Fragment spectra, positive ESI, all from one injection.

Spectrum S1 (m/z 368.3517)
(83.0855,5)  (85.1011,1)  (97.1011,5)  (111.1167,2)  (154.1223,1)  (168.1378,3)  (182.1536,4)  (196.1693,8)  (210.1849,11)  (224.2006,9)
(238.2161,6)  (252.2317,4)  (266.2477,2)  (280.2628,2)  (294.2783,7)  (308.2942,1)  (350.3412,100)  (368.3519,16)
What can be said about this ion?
C23H46NO2+; most likely C23H45NO2 as [M+H]+. No structure assigned. Retention 7.0 min.
Peaks: 83.0855: C6H11+ | 97.1011: C7H13+ | 196.1693: C12H22NO+ | 210.1849: C13H24NO+ | 224.2006: C14H26NO+ | 238.2161: C15H28NO+ | 252.2317: C16H30NO+ | 294.2783: C19H36NO+ loss of C4H10O | 350.3412: C23H44NO+ loss of H2O | 368.3519: C23H46NO2+ (precursor)

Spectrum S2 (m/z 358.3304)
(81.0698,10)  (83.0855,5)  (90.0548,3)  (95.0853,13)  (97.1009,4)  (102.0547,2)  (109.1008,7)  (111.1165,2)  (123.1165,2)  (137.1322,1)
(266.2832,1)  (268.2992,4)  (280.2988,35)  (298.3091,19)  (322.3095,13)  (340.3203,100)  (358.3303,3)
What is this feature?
[M+H]+ of Cer 21:0;O2, C21H43NO3. Retention 5.9 min.
Peaks: 81.0698: C6H9+ | 83.0855: C6H11+ | 95.0853: C7H11+ | 97.1009: C7H13+ | 109.1008: C8H13+ | 280.2988: C19H38N+ loss of C2H6O3 | 298.3091: C19H40NO+ loss of C2H4O2 | 322.3095: C21H40NO+ loss of 2 H2O | 340.3203: C21H42NO2+ loss of H2O | 358.3303: C21H44NO3+ (precursor)

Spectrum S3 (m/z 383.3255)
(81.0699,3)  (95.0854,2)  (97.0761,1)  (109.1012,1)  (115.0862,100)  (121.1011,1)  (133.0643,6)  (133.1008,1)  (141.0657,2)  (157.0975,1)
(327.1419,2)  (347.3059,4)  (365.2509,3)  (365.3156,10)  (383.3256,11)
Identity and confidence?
C22H43N2O3+; most likely C22H42N2O3 as [M+H]+. No structure assigned. Likely class: Carboxylic acids and derivatives. Retention 5.5 min.
Peaks: 115.0862: C5H11N2O+ | 133.0643: C9H9O+ | 365.3156: C22H41N2O2+ loss of H2O | 383.3256: C22H43N2O3+ (precursor)
Candidates for C22H42N2O3 [M+H]+, with the chance of each: CCCCCCCCCCCCCCC(O)CC(=O)NC1CCCNC1=O (in silico) 22% | something else 78%

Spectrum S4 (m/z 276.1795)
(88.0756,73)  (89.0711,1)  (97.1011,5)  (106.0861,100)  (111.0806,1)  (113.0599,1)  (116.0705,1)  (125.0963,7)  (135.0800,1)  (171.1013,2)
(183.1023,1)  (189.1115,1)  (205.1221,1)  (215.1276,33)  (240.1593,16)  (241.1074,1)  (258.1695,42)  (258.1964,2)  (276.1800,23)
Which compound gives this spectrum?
C13H26NO5+; most likely C13H25NO5 as [M+H]+. No structure assigned. Retention 9.7 min.
Peaks: 88.0756: C4H10NO+ | 97.1011: C7H13+ | 106.0861: C4H12NO2+ | 125.0963: C8H13O+ | 215.1276: C11H19O4+ loss of C2H7NO | 240.1593: C13H22NO3+ loss of 2 H2O | 258.1695: C13H24NO4+ loss of H2O | 276.1800: C13H26NO5+ (precursor)
Candidates for C13H25NO5 [M+H]+, with the chance of each: O=C(O)CCCCCCCC(=O)OCCNCCO (in silico) 19% | O=C(O)CCCCCCCC(=O)N(CCO)CCO (in silico) 5% | something else 76%

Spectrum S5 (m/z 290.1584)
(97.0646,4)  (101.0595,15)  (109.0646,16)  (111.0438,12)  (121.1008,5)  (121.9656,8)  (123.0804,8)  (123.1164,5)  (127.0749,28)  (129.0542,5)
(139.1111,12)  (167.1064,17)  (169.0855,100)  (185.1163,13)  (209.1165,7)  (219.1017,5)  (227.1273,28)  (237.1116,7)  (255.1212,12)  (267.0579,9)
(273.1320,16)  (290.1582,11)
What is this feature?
The ion is C13H24NO6+. Retention 7.2 min.
Peaks: 101.0595: C5H9O2+ | 109.0646: C7H9O+ | 111.0438: C6H7O2+ | 121.1008: C9H13+ | 123.0804: C8H11O+ | 123.1164: C9H15+ | 127.0749: C7H11O2+ | 129.0542: C6H9O3+ | 139.1111: C9H15O+ | 167.1064: C10H15O2+ | 169.0855: C9H13O3+ | 185.1163: C10H17O3+ | 209.1165: C12H17O3+ loss of CH7NO3 | 219.1017: C13H15O3+ loss of H9NO3 | 227.1273: C12H19O4+ loss of CH5NO2 | 237.1116: C13H17O4+ loss of 2 H2O + NH3 | 255.1212: C13H19O5+ loss of H2O + NH3 | 273.1320: C13H21O6+ loss of NH3 | 290.1582: C13H24NO6+ (precursor)

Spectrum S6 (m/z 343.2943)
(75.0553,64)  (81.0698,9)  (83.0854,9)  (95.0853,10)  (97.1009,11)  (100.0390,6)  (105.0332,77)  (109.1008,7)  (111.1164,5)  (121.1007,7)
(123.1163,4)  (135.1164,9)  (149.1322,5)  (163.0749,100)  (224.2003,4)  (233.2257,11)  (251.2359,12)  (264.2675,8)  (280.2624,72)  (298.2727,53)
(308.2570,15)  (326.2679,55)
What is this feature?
The ion is C19H39N2O3+. Retention 5.3 min.
Peaks: 75.0553: C2H7N2O+ | 81.0698: C6H9+ | 83.0854: C6H11+ | 95.0853: C7H11+ | 97.1009: C7H13+ | 100.0390: C4H6NO2+ | 105.0332: C7H5O+ | 109.1008: C8H13+ | 111.1164: C8H15+ | 121.1007: C9H13+ | 123.1163: C9H15+ | 135.1164: C10H15+ | 149.1322: C11H17+ | 163.0749: C10H11O2+ | 233.2257: C17H29+ | 251.2359: C17H31O+ loss of C2H8N2O2 | 264.2675: C18H34N+ loss of CH5NO3 | 280.2624: C18H34NO+ loss of CH5NO2 | 298.2727: C18H36NO2+ loss of CH3NO | 308.2570: C19H34NO2+ loss of H2O + NH3 | 326.2679: C19H36NO3+ loss of NH3

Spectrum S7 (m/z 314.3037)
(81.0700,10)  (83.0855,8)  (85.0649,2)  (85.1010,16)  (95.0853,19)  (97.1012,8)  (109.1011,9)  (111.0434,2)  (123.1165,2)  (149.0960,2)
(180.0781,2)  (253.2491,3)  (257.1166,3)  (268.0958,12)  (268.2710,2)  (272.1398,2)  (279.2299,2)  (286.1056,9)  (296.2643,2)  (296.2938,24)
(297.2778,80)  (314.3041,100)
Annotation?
Putatively Heptadecanoyl Ethanolamide (C19H39NO2, [M+H]+): CCCCCCCCCCCCCCCCC(=O)NCCO The spectrum does not place double bonds or branches. (Organic nitrogen compounds / Organonitrogen compounds). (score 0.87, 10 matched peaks). Retention 6.2 min.
Peaks: 81.0700: C6H9+ | 83.0855: C6H11+ | 85.1010: C6H13+ | 95.0853: C7H11+ | 97.1012: C7H13+ | 109.1011: C8H13+ | 123.1165: C9H15+ | 296.2938: C19H38NO+ loss of H2O | 297.2778: C19H37O2+ loss of NH3 | 314.3041: C19H40NO2+ (precursor)

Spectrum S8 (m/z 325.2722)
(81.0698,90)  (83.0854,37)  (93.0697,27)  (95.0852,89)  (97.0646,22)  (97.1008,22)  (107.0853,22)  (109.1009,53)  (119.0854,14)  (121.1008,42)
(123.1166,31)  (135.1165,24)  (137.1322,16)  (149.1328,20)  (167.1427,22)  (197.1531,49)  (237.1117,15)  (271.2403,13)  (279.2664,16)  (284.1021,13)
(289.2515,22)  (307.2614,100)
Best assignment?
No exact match. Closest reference: FA 20:2 ([M+H]+ 309.2788), shifted by +15.9949 (+O). Formula C20H36O3, [M+H]+. Likely change: an extra oxygen (hydroxylated or oxidized form). The link is tentative. Retention 6.1 min.
Peaks: 81.0698: C6H9+ | 83.0854: C6H11+ | 93.0697: C7H9+ | 95.0852: C7H11+ | 97.0646: C6H9O+ | 97.1008: C7H13+ | 107.0853: C8H11+ | 109.1009: C8H13+ | 119.0854: C9H11+ | 121.1008: C9H13+ | 123.1166: C9H15+ | 135.1165: C10H15+ | 137.1322: C10H17+ | 149.1328: C11H17+ | 167.1427: C11H19O+ | 289.2515: C20H33O+ loss of 2 H2O | 307.2614: C20H35O2+ loss of H2O

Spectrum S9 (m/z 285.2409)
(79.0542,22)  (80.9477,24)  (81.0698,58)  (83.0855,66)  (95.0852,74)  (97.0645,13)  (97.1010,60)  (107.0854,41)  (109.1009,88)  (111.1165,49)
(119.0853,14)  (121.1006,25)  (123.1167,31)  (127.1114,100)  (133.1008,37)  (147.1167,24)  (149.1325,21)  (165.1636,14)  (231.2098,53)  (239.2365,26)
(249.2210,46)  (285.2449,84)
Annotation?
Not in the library, but it fragments like 16-hydroxypalmitic acid (O=C(O)CCCCCCCCCCCCCCCO) offset by +12.0000 = +C. That gives C17H32O3 ([M+H]+). The link is tentative. Retention 5.5 min.
Peaks: 79.0542: C6H7+ | 81.0698: C6H9+ | 83.0855: C6H11+ | 95.0852: C7H11+ | 97.0645: C6H9O+ | 97.1010: C7H13+ | 107.0854: C8H11+ | 109.1009: C8H13+ | 111.1165: C8H15+ | 119.0853: C9H11+ | 121.1006: C9H13+ | 123.1167: C9H15+ | 133.1008: C10H13+ | 147.1167: C11H15+ | 149.1325: C11H17+ | 231.2098: C17H27+ loss of 3 H2O | 249.2210: C17H29O+ loss of 2 H2O | 285.2449: C17H33O3+ (precursor)

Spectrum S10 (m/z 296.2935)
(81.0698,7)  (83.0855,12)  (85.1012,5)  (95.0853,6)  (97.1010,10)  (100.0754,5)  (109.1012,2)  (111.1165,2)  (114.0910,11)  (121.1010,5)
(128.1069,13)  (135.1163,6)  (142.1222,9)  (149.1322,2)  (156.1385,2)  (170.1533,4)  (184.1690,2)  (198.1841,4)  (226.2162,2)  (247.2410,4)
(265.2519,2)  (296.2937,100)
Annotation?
C19H38NO+; most likely C19H37NO as [M+H]+. No structure assigned. Retention 6.5 min.
Peaks: 81.0698: C6H9+ | 83.0855: C6H11+ | 85.1012: C6H13+ | 95.0853: C7H11+ | 97.1010: C7H13+ | 100.0754: C5H10NO+ | 109.1012: C8H13+ | 111.1165: C8H15+ | 114.0910: C6H12NO+ | 121.1010: C9H13+ | 128.1069: C7H14NO+ | 135.1163: C10H15+ | 142.1222: C8H16NO+ | 149.1322: C11H17+ | 156.1385: C9H18NO+ | 170.1533: C10H20NO+ | 184.1690: C11H22NO+ | 198.1841: C12H24NO+ loss of C7H14 | 226.2162: C14H28NO+ loss of C5H10 | 247.2410: C18H31+ loss of CH7NO | 265.2519: C18H33O+ loss of CH5N | 296.2937: C19H38NO+ (precursor)

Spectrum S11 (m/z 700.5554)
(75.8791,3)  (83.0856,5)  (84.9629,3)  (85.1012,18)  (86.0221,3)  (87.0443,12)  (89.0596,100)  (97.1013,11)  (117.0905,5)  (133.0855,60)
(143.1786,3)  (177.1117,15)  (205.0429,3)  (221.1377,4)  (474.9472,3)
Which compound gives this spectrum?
C36H78NO11+; most likely C36H74O11 as [M+NH4]+. No structure assigned. Likely class: Organooxygen compounds. Retention 6.9 min.
Peaks: 83.0856: C6H11+ | 85.1012: C6H13+ | 87.0443: C4H7O2+ | 89.0596: C4H9O2+ | 97.1013: C7H13+ | 117.0905: C6H13O2+ | 133.0855: C6H13O3+ | 177.1117: C8H17O4+
Candidates for C36H74O11 [M+NH4]+, with the chance of each: CCCCCCCCCCCCCCCCOCCOCCOCCOCCOCCOCCOCCOCCOCCOCCO 50% | something else 50%

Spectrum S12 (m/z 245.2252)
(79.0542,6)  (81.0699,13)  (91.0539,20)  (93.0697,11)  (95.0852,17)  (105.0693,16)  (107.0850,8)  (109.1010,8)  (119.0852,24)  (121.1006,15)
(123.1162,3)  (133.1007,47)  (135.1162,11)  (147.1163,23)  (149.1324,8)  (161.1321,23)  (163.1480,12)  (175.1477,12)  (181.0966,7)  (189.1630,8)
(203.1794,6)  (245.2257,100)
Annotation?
The ion is C18H29+. Retention 5.8 min.
Peaks: 79.0542: C6H7+ | 81.0699: C6H9+ | 91.0539: C7H7+ | 93.0697: C7H9+ | 95.0852: C7H11+ | 105.0693: C8H9+ | 107.0850: C8H11+ | 109.1010: C8H13+ | 119.0852: C9H11+ | 121.1006: C9H13+ | 123.1162: C9H15+ | 133.1007: C10H13+ | 135.1162: C10H15+ | 147.1163: C11H15+ loss of C7H14 | 149.1324: C11H17+ loss of C7H12 | 161.1321: C12H17+ loss of C6H12 | 163.1480: C12H19+ loss of C6H10 | 175.1477: C13H19+ loss of C5H10 | 189.1630: C14H21+ loss of C4H8 | 203.1794: C15H23+ loss of C3H6 | 245.2257: C18H29+ (precursor)

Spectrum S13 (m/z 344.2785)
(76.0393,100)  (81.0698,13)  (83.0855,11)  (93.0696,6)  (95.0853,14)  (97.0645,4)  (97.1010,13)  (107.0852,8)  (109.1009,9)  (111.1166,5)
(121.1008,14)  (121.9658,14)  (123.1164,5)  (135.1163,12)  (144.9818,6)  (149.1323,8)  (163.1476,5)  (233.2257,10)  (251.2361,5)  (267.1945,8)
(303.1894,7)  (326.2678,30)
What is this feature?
The ion is C19H38NO4+. Likely class: Carboxylic acids and derivatives. Retention 5.5 min.
Peaks: 76.0393: C2H6NO2+ | 81.0698: C6H9+ | 83.0855: C6H11+ | 93.0696: C7H9+ | 95.0853: C7H11+ | 97.1010: C7H13+ | 107.0852: C8H11+ | 109.1009: C8H13+ | 111.1166: C8H15+ | 121.1008: C9H13+ | 123.1164: C9H15+ | 135.1163: C10H15+ | 149.1323: C11H17+ | 163.1476: C12H19+ | 233.2257: C17H29+ | 251.2361: C17H31O+ loss of C2H7NO3 | 267.1945: C16H27O3+ loss of C3H11NO | 326.2678: C19H36NO3+ loss of H2O

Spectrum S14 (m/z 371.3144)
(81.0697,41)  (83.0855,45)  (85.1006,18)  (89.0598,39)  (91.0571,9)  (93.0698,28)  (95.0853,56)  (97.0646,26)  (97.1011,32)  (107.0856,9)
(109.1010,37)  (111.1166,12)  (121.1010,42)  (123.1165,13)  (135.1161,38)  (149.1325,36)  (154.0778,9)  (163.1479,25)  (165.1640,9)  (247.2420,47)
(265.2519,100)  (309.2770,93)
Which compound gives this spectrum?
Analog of MG 18:1; mass difference +14.0157, +CH2. Likely C22H42O4, observed as [M+H]+. The formula is firmer than the structure. Retention 6.9 min.
Peaks: 81.0697: C6H9+ | 83.0855: C6H11+ | 85.1006: C6H13+ | 93.0698: C7H9+ | 95.0853: C7H11+ | 97.0646: C6H9O+ | 97.1011: C7H13+ | 107.0856: C8H11+ | 109.1010: C8H13+ | 111.1166: C8H15+ | 121.1010: C9H13+ | 123.1165: C9H15+ | 135.1161: C10H15+ | 149.1325: C11H17+ | 163.1479: C12H19+ | 165.1640: C12H21+ | 265.2519: C18H33O+

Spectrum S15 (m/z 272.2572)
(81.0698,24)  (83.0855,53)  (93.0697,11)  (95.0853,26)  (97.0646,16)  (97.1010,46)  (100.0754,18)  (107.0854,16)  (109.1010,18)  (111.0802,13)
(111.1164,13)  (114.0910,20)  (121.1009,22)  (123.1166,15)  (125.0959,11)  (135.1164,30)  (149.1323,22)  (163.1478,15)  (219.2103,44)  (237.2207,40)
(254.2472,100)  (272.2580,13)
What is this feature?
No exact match. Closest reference: 16-hydroxypalmitic acid, O=C(O)CCCCCCCCCCCCCCCO ([M+H]+ 273.2424), shifted by -0.9840 (+HN -O). So [M+H]+ of C16H33NO2. Suggests O replaced by NH (such as acid to amide). Treat the relationship as a lead only. Retention 5.4 min.
Peaks: 81.0698: C6H9+ | 83.0855: C6H11+ | 93.0697: C7H9+ | 95.0853: C7H11+ | 97.0646: C6H9O+ | 97.1010: C7H13+ | 100.0754: C5H10NO+ | 107.0854: C8H11+ | 109.1010: C8H13+ | 111.0802: C7H11O+ | 111.1164: C8H15+ | 114.0910: C6H12NO+ | 121.1009: C9H13+ | 123.1166: C9H15+ | 125.0959: C8H13O+ | 135.1164: C10H15+ | 149.1323: C11H17+ | 219.2103: C16H27+ loss of 2 H2O + NH3 | 237.2207: C16H29O+ loss of H2O + NH3 | 254.2472: C16H32NO+ loss of H2O | 272.2580: C16H34NO2+ (precursor)

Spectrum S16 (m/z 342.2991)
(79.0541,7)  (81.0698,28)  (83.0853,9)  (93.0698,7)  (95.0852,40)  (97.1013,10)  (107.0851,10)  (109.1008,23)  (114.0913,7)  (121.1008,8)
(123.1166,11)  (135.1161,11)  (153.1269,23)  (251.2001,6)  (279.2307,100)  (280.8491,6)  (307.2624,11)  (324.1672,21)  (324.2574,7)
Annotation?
C20H40NO3+; most likely C20H36O3 as [M+NH4]+. No structure assigned. Retention 5.6 min.
Peaks: 79.0541: C6H7+ | 81.0698: C6H9+ | 83.0853: C6H11+ | 93.0698: C7H9+ | 95.0852: C7H11+ | 97.1013: C7H13+ | 107.0851: C8H11+ | 109.1008: C8H13+ | 121.1008: C9H13+ | 123.1166: C9H15+ | 135.1161: C10H15+ | 153.1269: C10H17O+ | 279.2307: C18H31O2+ loss of C2H9NO | 307.2624: C20H35O2+ loss of H2O + NH3

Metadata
Sample origin: Homo sapiens
Mass spectrometer: Q Exactive
Clinical group: no disease reported
Extract: methanol-water (1:1)
Method: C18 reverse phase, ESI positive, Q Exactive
Material: tooth powder
Project: phase2 1000 teeth
Tags: Teeth, Stains
